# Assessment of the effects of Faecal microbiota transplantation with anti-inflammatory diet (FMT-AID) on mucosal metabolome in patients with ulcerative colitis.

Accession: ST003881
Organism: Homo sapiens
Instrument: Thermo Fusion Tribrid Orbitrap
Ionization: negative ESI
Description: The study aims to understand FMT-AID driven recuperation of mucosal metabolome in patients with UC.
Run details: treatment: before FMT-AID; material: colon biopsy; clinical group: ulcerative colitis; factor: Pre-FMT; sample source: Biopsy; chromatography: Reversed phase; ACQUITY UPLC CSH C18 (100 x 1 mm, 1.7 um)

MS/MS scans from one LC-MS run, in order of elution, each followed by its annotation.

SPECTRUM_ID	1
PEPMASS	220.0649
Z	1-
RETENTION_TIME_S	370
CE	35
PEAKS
(68.0744 21) (99.9455 25) (128.0715 51) [C6H10NO2-] (135.8678 16) (172.0611 41) [C7H10NO4-]
(188.8887 18) (220.0645 100) [C8H14NO4S- precursor]
Call: Ion C8H14NO4S-, likely [M-H]- of C8H15NO4S; structure open.

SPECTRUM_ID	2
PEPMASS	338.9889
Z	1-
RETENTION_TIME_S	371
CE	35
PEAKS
(78.9587 46) [O3P-] (96.9693 100) [H2O4P-] (158.9252 5) (171.1097 2) (176.9359 4)
(187.0145 2) (241.0119 9) [C6H10O8P-] (292.9610 2) (321.7612 2) (338.9874 9) [C6H13O12P2- precursor]
Call: Ion C6H13O12P2-, likely [M-H]- of C6H14O12P2; structure open.
Ranked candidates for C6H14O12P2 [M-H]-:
Fosfructose, O=P(O)(O)OCC1OC(O)(COP(=O)(O)O)C(O)C1O 0.30
1,6-di-O-phosphono-fructose, O=C(COP(=O)(O)O)C(O)C(O)C(O)COP(=O)(O)O 0.14
Fructose 2,6-bisphosphate, O=P(O)(O)OCC1OC(CO)(OP(=O)(O)O)C(O)C1O 0.13
other 0.43

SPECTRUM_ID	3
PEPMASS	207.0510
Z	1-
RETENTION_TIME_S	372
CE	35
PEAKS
(59.0136 49) [C2H3O2-] (71.0136 18) [C3H3O2-] (73.0292 100) [C3H5O2-] (73.9263 8) (73.9458 24)
(75.0030 25) (75.0085 74) [C2H3O3-] (85.0291 16) [C4H5O2-] (89.0244 12) [C3H5O3-] (101.0241 28) [C4H5O3-]
(101.9406 48) (113.0242 8) [C5H5O3-] (117.9355 21) (118.9929 36) (135.0296 99) [C4H7O5-]
(145.9306 15) (161.0452 48) [C6H9O5-] (162.9827 34)
Call: Ion formula C7H11O7-; adduct and structure open.
